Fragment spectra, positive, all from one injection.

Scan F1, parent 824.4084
x=85.0286 y=14 C4H5O2+
x=95.0493 y=20 C6H7O+
x=97.0650 y=11 C6H9O+
x=127.0391 y=13 C6H7O3+
x=161.0963 y=12 C11H13O+
x=189.1277 y=13 C13H17O+
x=445.2758 y=9 C30H37O3+
x=463.2847 y=45 C30H39O4+
x=481.2957 y=100 C30H41O5+
x=499.3068 y=21 C30H43O6+
ID: C41H62NO16+; most likely C41H58O16 as [M+NH4]+. No structure assigned. RT 3.8 min.
Possible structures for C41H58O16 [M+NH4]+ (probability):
- CC(=O)OC(C)(C)C=CC(=O)C(C)(O)C1C(O)CC2(C)C3CC=C4C(CC(OC5OC(COC(=O)CC(=O)O)C(O)C(O)C5O)C(=O)C4(C)C)C3(C)C(=O)CC12C (in silico) 21%
- none of these 79%

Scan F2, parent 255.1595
x=95.0856 y=5 C7H11+ (loss of C7H12O4)
x=109.1013 y=17 C8H13+ (loss of C6H10O4)
x=125.0962 y=5 C8H13O+ (loss of C6H10O3)
x=137.0961 y=7 C9H13O+ (loss of C5H10O3)
x=139.0754 y=14 C8H11O2+ (loss of C6H12O2)
x=149.1327 y=12 C11H17+ (loss of C3H6O4)
x=151.1483 y=12 C11H19+ (loss of C3H4O4)
x=167.1433 y=9 C11H19O+ (loss of C3H4O3)
x=195.1381 y=100 C12H19O2+ (loss of C2H4O2)
x=255.1595 y=8 C14H23O4+ (precursor)
ID: Composition C14H23O4+; not identified further. RT 4.1 min.

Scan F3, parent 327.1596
x=103.0544 y=6 C8H7+
x=121.0650 y=6 C8H9O+
x=131.0496 y=14 C9H7O+ (loss of C11H16O3)
x=133.0649 y=40 C9H9O+ (loss of C11H14O3)
x=135.0806 y=7 C9H11O+ (loss of C11H12O3)
x=137.0598 y=100 C8H9O2+ (loss of C12H14O2)
x=151.0759 y=17 C9H11O2+ (loss of C11H12O2)
x=163.0756 y=71 C10H11O2+ (loss of C10H12O2)
x=295.1322 y=16 C19H19O3+ (loss of CH4O)
x=327.1587 y=13 C20H23O4+ (precursor)
ID: Composition C20H23O4+; not identified further. RT 4.0 min.
Possible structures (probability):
- Secoisolariciresinol, COc1cc(CC(CO)C(CO)Cc2ccc(O)c(OC)c2)ccc1O as [M+H-2H2O]+ 30%
- COc1ccc2c(c1)CC(C1COc3ccc(OC)cc3C1)CO2 as [M+H]+ 3%
- none of these 67%

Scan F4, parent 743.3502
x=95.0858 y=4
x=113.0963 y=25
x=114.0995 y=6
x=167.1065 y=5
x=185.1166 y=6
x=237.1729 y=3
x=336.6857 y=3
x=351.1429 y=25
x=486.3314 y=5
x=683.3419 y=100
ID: Unassigned. RT 3.6 min.

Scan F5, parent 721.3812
x=95.0493 y=48 C6H7O+
x=97.0650 y=32 C6H9O+
x=111.0806 y=26 C7H11O+
x=145.1020 y=14 C11H13+
x=147.1174 y=18 C11H15+
x=159.1168 y=15 C12H15+
x=161.0962 y=32 C11H13O+
x=189.1276 y=22 C13H17O+
x=463.2847 y=43 C30H39O4+
x=481.2956 y=100 C30H41O5+
ID: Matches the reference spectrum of Cucurbitacin B 2-O-beta-D-glucoside. Formula C38H56O13, ion [M+H]+, structure CC(=O)OC(C)(C)C=CC(=O)C(C)(O)C1C(O)CC2(C)C3CC=C4C(CC(OC5OC(CO)C(O)C(O)C5O)C(=O)C4(C)C)C3(C)C(=O)CC12C. Stereochemistry is not determined. Class: Lipids and lipid-like molecules / Steroids and steroid derivatives. RT 3.7 min.

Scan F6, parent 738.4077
x=95.0493 y=22 C6H7O+
x=97.0650 y=15 C6H9O+
x=111.0808 y=15 C7H11O+
x=161.0962 y=19 C11H13O+
x=175.1119 y=10 C12H15O+
x=189.1278 y=15 C13H17O+
x=421.2727 y=8 C28H37O3+
x=463.2855 y=34
x=481.2956 y=100 C30H41O5+
x=499.3065 y=17
ID: C38H56O13, [M+NH4]+: Cucurbitacin B 2-O-beta-D-glucoside or an isomer (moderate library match). CC(=O)OC(C)(C)C=CC(=O)C(C)(O)C1C(O)CC2(C)C3CC=C4C(CC(OC5OC(CO)C(O)C(O)C5O)C(=O)C4(C)C)C3(C)C(=O)CC12C. Compound class: Lipids and lipid-like molecules > Steroids and steroid derivatives. RT 3.7 min.

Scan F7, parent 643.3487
x=95.0493 y=100 C6H7O+
x=97.0650 y=56 C6H9O+
x=111.0806 y=31 C7H11O+
x=123.0806 y=25 C8H11O+
x=135.0806 y=61 C9H11O+
x=149.0965 y=37 C10H13O+
x=161.0965 y=64 C11H13O+
x=171.1173 y=26 C13H15+
x=175.1122 y=38 C12H15O+
x=625.3378 y=28 C36H49O9+ (loss of H2O)
ID: Composition C36H51O10+; not identified further. Class: Steroids and steroid derivatives. RT 3.5 min.

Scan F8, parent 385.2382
x=147.1168 y=37 C11H15+
x=171.1165 y=24 C13H15+
x=189.1276 y=26 C13H17O+ (loss of C11H16O3)
x=223.1487 y=41 C17H19+ (loss of C7H14O4)
x=307.2053 y=25 C22H27O+ (loss of C2H6O3)
x=325.2160 y=100 C22H29O2+ (loss of C2H4O2)
x=341.2125 y=37 C22H29O3+ (loss of C2H4O)
x=343.2276 y=72 C22H31O3+ (loss of C2H2O)
x=367.2273 y=51 C24H31O3+ (loss of H2O)
x=385.2388 y=46 C24H33O4+ (precursor)
ID: Composition C24H33O4+; not identified further. Class: Steroids and steroid derivatives. May be an in-source fragment. RT 4.2 min.

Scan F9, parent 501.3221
x=105.0701 y=28 C8H9+
x=107.0856 y=29 C8H11+
x=145.1015 y=43 C11H13+
x=147.1170 y=87 C11H15+
x=171.1169 y=45 C13H15+
x=175.1121 y=36 C12H15O+
x=189.1276 y=100 C13H17O+
x=405.2801 y=30 C28H37O2+ (loss of C2H8O4)
x=465.2984 y=43 C30H41O4+ (loss of 2 H2O)
x=483.3102 y=33 C30H43O5+ (loss of H2O)
ID: C30H45O6+; most likely C30H44O6 as [M+H]+. No structure assigned. RT 3.3 min.

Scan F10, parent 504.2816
x=81.0702 y=38 C6H9+
x=93.0701 y=100 C7H9+
x=95.0857 y=43 C7H11+
x=105.0700 y=33 C8H9+
x=107.0857 y=40 C8H11+
x=109.1014 y=66 C8H13+
x=121.1014 y=33 C9H13+
x=135.1170 y=55 C10H15+
x=147.1170 y=58 C11H15+
x=203.1797 y=43 C15H23+
ID: C24H42NO10+; most likely C24H38O10 as [M+NH4]+. No structure assigned. RT 3.5 min.

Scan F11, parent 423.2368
x=201.0368 y=14 C6H10NaO6+
x=203.0528 y=55 C6H12NaO6+
x=245.1862 y=1
x=423.2361 y=100 C21H36NaO7+ (precursor)
ID: C21H36NaO7+; most likely C21H36O7 as [M+Na]+. No structure assigned. RT 3.3 min.

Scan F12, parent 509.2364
x=245.0637 y=12 C8H14NaO7+
x=287.0376 y=15 C9H12NaO9+
x=289.0531 y=100 C9H14NaO9+
x=465.2460 y=7 C23H38NaO8+ (loss of CO2)
x=491.2268 y=3
x=509.2357 y=41 C24H38NaO10+ (precursor)
ID: C24H38NaO10+; most likely C24H38O10 as [M+Na]+. No structure assigned. RT 3.5 min.

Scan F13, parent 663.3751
x=85.0286 y=10 C4H5O2+
x=95.0857 y=24 C7H11+
x=113.0963 y=100 C7H13O+
x=123.0806 y=11 C8H11O+
x=147.1170 y=10 C11H15+
x=149.0965 y=13 C10H13O+
x=167.1072 y=10 C10H15O2+
x=189.1277 y=21 C13H17O+
x=465.3007 y=20 C30H41O4+ (loss of C6H14O7)
x=483.3119 y=23 C30H43O5+ (loss of C6H12O6)
ID: Composition C36H55O11+; not identified further. Class: Steroids and steroid derivatives. RT 3.8 min.

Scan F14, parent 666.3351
x=85.0287 y=48 C4H5O2+
x=93.0701 y=49 C7H9+
x=95.0857 y=44 C7H11+
x=105.0184 y=60 C3H5O4+
x=105.0700 y=34 C8H9+
x=109.1014 y=100 C8H13+
x=127.0391 y=59 C6H7O3+
x=135.1170 y=36 C10H15+
x=147.1170 y=60 C11H15+
x=203.1799 y=78 C15H23+
ID: C30H52NO15+; most likely C30H48O15 as [M+NH4]+. No structure assigned. RT 3.3 min.

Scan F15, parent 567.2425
x=91.9152 y=1
x=273.1462 y=22 C15H22NaO3+
x=317.0847 y=64 C11H18NaO9+
x=567.2423 y=100 C26H40NaO12+ (precursor)
ID: C26H40NaO12+; most likely C26H40O12 as [M+Na]+. No structure assigned. RT 3.3 min.
Possible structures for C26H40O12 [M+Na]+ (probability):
- Cc1cc2c(c(O)c1OC1OC(COC3OCC(O)C(O)C3O)C(O)C(O)C1O)C(C)CCC2C(C)CO 11%
- none of these 89%

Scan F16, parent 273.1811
x=94.0652 y=5 C6H8N+ (loss of C7H17NO4)
x=95.0858 y=4 C7H11+ (loss of C6H14N2O4)
x=109.1014 y=30 C8H13+ (loss of C5H12N2O4)
x=119.0857 y=8 C9H11+ (loss of C4H14N2O4)
x=134.0966 y=5 C9H12N+ (loss of C4H13NO4)
x=136.1122 y=79 C9H14N+ (loss of C4H11NO4)
x=154.1225 y=10 C9H16NO+ (loss of C4H9NO3)
x=196.1334 y=100 C11H18NO2+ (loss of C2H7NO2)
x=214.1440 y=19 C11H20NO3+ (loss of C2H5NO)
ID: C13H25N2O4+; most likely C13H21NO4 as [M+NH4]+. No structure assigned. RT 3.9 min.

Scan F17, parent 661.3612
x=95.0493 y=69 C6H7O+
x=97.0650 y=85 C6H9O+
x=111.0806 y=100 C7H11O+
x=123.0805 y=32 C8H11O+
x=137.0963 y=32 C9H13O+
x=159.1172 y=32 C12H15+
x=161.0966 y=61 C11H13O+
x=187.1122 y=36 C13H15O+
x=325.2161 y=29 C22H29O2+
x=643.3499 y=41 C36H51O10+ (loss of H2O)
ID: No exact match. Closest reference: 3-Epi-Isocucurbitacin D, CC(C)(O)C=CC(=O)C(C)(O)C1C(O)CC2(C)C3CC=C4C(CC(=O)C(O)C4(C)C)C3(C)C(=O)CC12C ([M+H-H2O]+ 499.3054), shifted by +162.0528 (+C6H10O5). Ion formula C36H53O11+. Likely change: a hexose added (glycoside). Treat the relationship as a lead only. RT 3.4 min.

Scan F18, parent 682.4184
x=85.0650 y=17 C5H9O+
x=137.0964 y=20 C9H13O+
x=147.1171 y=19 C11H15+
x=189.1279 y=24 C13H17O+
x=309.2217 y=47 C22H29O+
x=327.2322 y=60 C22H31O2+
x=351.2327 y=59 C24H31O2+
x=369.2431 y=100 C24H33O3+
x=387.2528 y=33 C24H35O4+
x=467.3162 y=26
ID: C36H60NO11+; most likely C36H56O11 as [M+NH4]+. No structure assigned. Class: Steroids and steroid derivatives. RT 3.6 min.

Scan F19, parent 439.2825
x=95.0493 y=90 C6H7O+
x=97.0650 y=46 C6H9O+
x=133.1014 y=68 C10H13+
x=145.1014 y=61 C11H13+
x=147.1171 y=100 C11H15+
x=161.1327 y=74 C12H17+
x=171.1170 y=40 C13H15+
x=189.1276 y=65 C13H17O+
x=249.1642 y=50 C19H21+ (loss of C9H18O4)
x=265.1954 y=51 C20H25+ (loss of C8H14O4)
ID: Composition C28H39O4+; not identified further. Class: Steroids and steroid derivatives. RT 3.7 min.

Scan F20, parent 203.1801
x=81.0702 y=30 C6H9+ (loss of C9H14)
x=95.0857 y=51 C7H11+ (loss of C8H12)
x=105.0700 y=35 C8H9+ (loss of C7H14)
x=109.1013 y=61 C8H13+ (loss of C7H10)
x=119.0857 y=32 C9H11+ (loss of C6H12)
x=121.1014 y=25 C9H13+ (loss of C6H10)
x=133.1013 y=28 C10H13+ (loss of C5H10)
x=147.1170 y=66 C11H15+ (loss of C4H8)
x=161.1328 y=21 C12H17+ (loss of C3H6)
x=203.1798 y=100 C15H23+ (precursor)
ID: Composition C15H23+; not identified further. RT 3.5 min.

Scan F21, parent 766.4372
x=95.0494 y=19 C6H7O+
x=111.0807 y=15 C7H11O+
x=123.0804 y=15 C8H11O+
x=147.1172 y=17 C11H15+
x=161.0961 y=15 C11H13O+
x=189.1285 y=19 C13H17O+
x=463.2859 y=41
x=481.2960 y=100 C30H41O5+
x=499.3039 y=19 C30H43O6+
x=766.4371 y=38 C40H64NO13+ (precursor)
ID: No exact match. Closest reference: Cucurbitacin B 2-O-beta-D-glucoside, CC(=O)OC(C)(C)C=CC(=O)C(C)(O)C1C(O)CC2(C)C3CC=C4C(CC(OC5OC(CO)C(O)C(O)C5O)C(=O)C4(C)C)C3(C)C(=O)CC12C ([M+NH4]+ 738.4059), shifted by +28.0313 (+C2H4). Formula C40H60O13, [M+NH4]+. The scaffold is a hypothesis. RT 3.7 min.

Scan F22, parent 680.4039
x=145.1013 y=52 C11H13+
x=147.1173 y=33 C11H15+
x=189.1274 y=48 C13H17O+
x=307.2057 y=44 C22H27O+
x=325.2169 y=100 C22H29O2+
x=343.2279 y=52 C22H31O3+
x=367.2277 y=40 C24H31O3+
x=385.2370 y=31 C24H33O4+
x=465.3006 y=29
x=483.3121 y=60 C30H43O5+ (loss of C6H15NO6)
ID: C36H58NO11+; most likely C36H54O11 as [M+NH4]+. No structure assigned. Class: Steroids and steroid derivatives. RT 3.3 min.

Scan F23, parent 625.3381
x=95.0493 y=98 C6H7O+
x=97.0650 y=39 C6H9O+
x=123.0806 y=22 C8H11O+
x=135.0805 y=33 C9H11O+
x=159.1171 y=25 C12H15+
x=161.0965 y=30 C11H13O+
x=175.1120 y=26 C12H15O+
x=187.1121 y=22 C13H15O+
x=559.3068 y=23 C35H43O6+ (loss of CH6O3)
x=625.3383 y=100 C36H49O9+ (precursor)
ID: Composition C36H49O9+; not identified further. RT 3.5 min.

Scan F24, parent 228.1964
x=81.0701 y=46 C6H9+ (loss of C7H17NO2)
x=83.0857 y=36 C6H11+ (loss of C7H15NO2)
x=95.0856 y=100 C7H11+ (loss of C6H15NO2)
x=97.1013 y=23 C7H13+ (loss of C6H13NO2)
x=109.1013 y=61 C8H13+ (loss of C5H13NO2)
x=119.0856 y=18 C9H11+ (loss of C4H15NO2)
x=133.1012 y=22 C10H13+ (loss of C3H13NO2)
x=147.1170 y=13 C11H15+ (loss of C2H11NO2)
x=175.1484 y=64 C13H19+ (loss of 2 H2O + NH3)
x=193.1591 y=30 C13H21O+ (loss of H2O + NH3)
ID: Composition C13H26NO2+; not identified further. Class: Fatty Acyls. RT 4.1 min.

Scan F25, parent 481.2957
x=95.0493 y=93 C6H7O+
x=97.0650 y=31 C6H9O+
x=105.0700 y=21 C8H9+
x=123.0805 y=26 C8H11O+
x=145.1014 y=20 C11H13+
x=147.1171 y=33 C11H15+
x=171.1171 y=23 C13H15+
x=189.1276 y=35 C13H17O+
x=463.2840 y=22 C30H39O4+ (loss of H2O)
x=481.2956 y=100 C30H41O5+ (precursor)
ID: Composition C30H41O5+; not identified further. RT 3.7 min.

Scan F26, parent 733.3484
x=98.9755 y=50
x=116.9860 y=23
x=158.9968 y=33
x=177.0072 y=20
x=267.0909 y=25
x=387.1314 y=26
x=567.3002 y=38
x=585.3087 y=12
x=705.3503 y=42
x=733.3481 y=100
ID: Not annotated. RT 3.8 min.

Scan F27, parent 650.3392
x=81.0702 y=41 C6H9+
x=85.0286 y=54 C4H5O2+
x=95.0857 y=25 C7H11+
x=105.0184 y=76 C3H5O4+
x=109.1014 y=31 C8H13+
x=121.1013 y=100 C9H13+
x=127.0391 y=74 C6H7O3+
x=149.1326 y=35 C11H17+
x=205.1950 y=26 C15H25+
x=231.0497 y=26 C9H11O7+
ID: C30H52NO14+; most likely C30H48O14 as [M+NH4]+. No structure assigned. RT 4.2 min.

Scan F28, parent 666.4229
x=109.1013 y=53 C8H13+
x=159.1171 y=28 C12H15+
x=177.1280 y=20 C12H17O+
x=195.1378 y=26 C12H19O2+
x=243.1747 y=58 C17H23O+
x=327.2319 y=86 C22H31O2+
x=369.2429 y=100 C24H33O3+
x=439.3212 y=48 C29H43O3+
x=451.3207 y=44
x=469.3319 y=63 C30H45O4+ (loss of C6H15NO6)
ID: C36H60NO10+; most likely C36H56O10 as [M+NH4]+. No structure assigned. RT 3.8 min.

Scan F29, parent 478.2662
x=85.0286 y=50 C4H5O2+
x=93.0700 y=52 C7H9+
x=97.0286 y=46 C5H5O2+
x=107.0857 y=100 C8H11+
x=115.0390 y=25 C5H7O3+
x=121.1014 y=47 C9H13+
x=127.0391 y=24 C6H7O3+
x=133.0497 y=18 C5H9O4+
x=145.0500 y=28 C6H9O4+
x=149.1327 y=72 C11H17+
ID: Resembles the [M+NH4]+ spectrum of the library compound (CC1(C)C2CC=C(COC3OC(COC4OCC(O)(CO)C4O)C(O)C(O)C3O)C1C2, m/z 464.2490); the precursor differs by +CH2. So [M+NH4]+ of C22H36O10. The formula is firmer than the structure. RT 3.3 min.

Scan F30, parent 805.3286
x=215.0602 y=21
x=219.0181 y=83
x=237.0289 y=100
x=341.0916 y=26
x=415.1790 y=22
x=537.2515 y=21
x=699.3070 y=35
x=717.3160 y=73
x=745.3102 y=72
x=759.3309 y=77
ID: Not annotated. RT 3.7 min.

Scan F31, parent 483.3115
x=95.0858 y=32 C7H11+
x=113.0962 y=32 C7H13O+
x=123.0807 y=100 C8H11O+
x=145.1015 y=19 C11H13+
x=147.1170 y=23 C11H15+
x=149.0964 y=27 C10H13O+
x=163.1122 y=20 C11H15O+
x=189.1274 y=31 C13H17O+
x=465.3011 y=48 C30H41O4+ (loss of H2O)
x=483.3104 y=70 C30H43O5+ (precursor)
ID: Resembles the [M+H-2H2O]+ spectrum of Cucurbitacin D (CC(C)(O)C=CC(=O)C(C)(O)C1C(O)CC2(C)C3CC=C4C(CC(O)C(=O)C4(C)C)C3(C)C(=O)CC12C, m/z 481.2949); the precursor differs by +H2. Ion formula C30H43O5+. The link is tentative. RT 3.8 min.

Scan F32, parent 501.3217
x=95.0857 y=30 C7H11+
x=111.0442 y=9 C6H7O2+
x=113.0962 y=100 C7H13O+
x=123.0806 y=14 C8H11O+
x=149.0964 y=13 C10H13O+
x=163.1120 y=9 C11H15O+
x=167.1070 y=20 C10H15O2+
x=189.1277 y=12 C13H17O+
x=465.3008 y=13 C30H41O4+ (loss of 2 H2O)
x=483.3112 y=23 C30H43O5+ (loss of H2O)
ID: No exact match. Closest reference: Cucurbitacin IIb, CC(C)(O)CCC(=O)C(C)(O)C1C(O)CC2(C)C3CC=C4C(CC(O)C(O)C4(C)C)C3(C)C(=O)CC12C ([M+H-H2O]+ 503.3367), shifted by -2.0157 (-H2). That gives C30H45O6+. Treat the relationship as a lead only. RT 3.8 min.

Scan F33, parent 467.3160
x=107.0857 y=38 C8H11+
x=109.1013 y=100 C8H13+
x=145.1017 y=26 C11H13+
x=147.1170 y=74 C11H15+
x=171.1170 y=20 C13H15+
x=189.1275 y=91 C13H17O+
x=325.2150 y=25
x=407.2925 y=22
x=449.3059 y=27 C30H41O3+ (loss of H2O)
x=467.3157 y=69 C30H43O4+ (precursor)
ID: Composition C30H43O4+; not identified further. Class: Steroids and steroid derivatives. RT 4.2 min.

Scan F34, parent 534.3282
x=81.0700 y=50 C6H9+
x=85.0287 y=36 C4H5O2+
x=95.0857 y=29 C7H11+
x=97.0286 y=30 C5H5O2+
x=109.1012 y=38 C8H13+
x=121.1013 y=100 C9H13+
x=127.0389 y=22 C6H7O3+
x=145.0493 y=31 C6H9O4+
x=149.1329 y=49 C11H17+
x=205.1958 y=22 C15H25+
ID: C26H48NO10+; most likely C26H44O10 as [M+NH4]+. No structure assigned. RT 4.2 min.
Possible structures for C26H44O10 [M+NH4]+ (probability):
- CC1CCC(C(C)(C)OC2OC(COC3OCC(O)C(O)C3O)C(O)C(O)C2O)CC2=C1CCC2C 8%
- C=CC(C)(CCC=C(C)CCC=C(C)C)OC1OC(COC2OCC(O)C(O)C2O)C(O)C(O)C1O (in silico) 4%
- none of these 88%

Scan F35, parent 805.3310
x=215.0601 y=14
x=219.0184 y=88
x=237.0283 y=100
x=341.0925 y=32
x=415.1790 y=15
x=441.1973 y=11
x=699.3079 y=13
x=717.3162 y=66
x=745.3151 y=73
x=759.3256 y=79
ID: No annotation. RT 3.7 min.

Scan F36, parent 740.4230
x=95.0857 y=22 C7H11+
x=113.0962 y=100 C7H13O+
x=123.0806 y=11 C8H11O+
x=147.1171 y=11 C11H15+
x=149.0964 y=11 C10H13O+
x=167.1070 y=18 C10H15O2+
x=189.1277 y=18 C13H17O+
x=465.3009 y=33
x=483.3112 y=64 C30H43O5+
x=501.3218 y=33 C30H45O6+
ID: C38H62NO13+; most likely C38H58O13 as [M+NH4]+. No structure assigned. Class: Steroids and steroid derivatives. RT 3.7 min.
Possible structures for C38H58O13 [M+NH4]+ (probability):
- Arvenin II, CC(=O)OC(C)(C)CCC(=O)C(C)(O)C1C(O)CC2(C)C3CC=C4C(CC(OC5OC(CO)C(O)C(O)C5O)C(=O)C4(C)C)C3(C)C(=O)CC12C 26%
- none of these 74%

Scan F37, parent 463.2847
x=95.0493 y=40 C6H7O+
x=105.0700 y=28 C8H9+
x=133.1013 y=38 C10H13+
x=145.1015 y=24 C11H13+
x=159.1171 y=47 C12H15+
x=161.0964 y=100 C11H13O+
x=171.1170 y=24 C13H15+
x=231.1018 y=50 C14H15O3+
x=445.2747 y=24 C30H37O3+ (loss of H2O)
x=463.2850 y=82 C30H39O4+ (precursor)
ID: Composition C30H39O4+; not identified further. RT 4.4 min.

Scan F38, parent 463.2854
x=95.0493 y=100 C6H7O+
x=105.0702 y=27 C8H9+
x=107.0856 y=25 C8H11+
x=135.0808 y=24 C9H11O+
x=159.1172 y=34 C12H15+
x=161.0964 y=63 C11H13O+
x=187.1122 y=38 C13H15O+
x=189.1277 y=24 C13H17O+
x=445.2744 y=26 C30H37O3+ (loss of H2O)
x=463.2850 y=90 C30H39O4+ (precursor)
ID: Best ion formula, uncertain: C30H39O4+. RT 3.4 min.

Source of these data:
Organism: Cucumis melo
Mass spectrometer: Q Exactive
Study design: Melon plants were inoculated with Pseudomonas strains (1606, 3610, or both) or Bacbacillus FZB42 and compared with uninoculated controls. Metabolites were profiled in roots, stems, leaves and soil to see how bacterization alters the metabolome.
Treatment: Bacillus FZB42
Material: root
Project: bacterized plants
Keywords: Bacterized plants
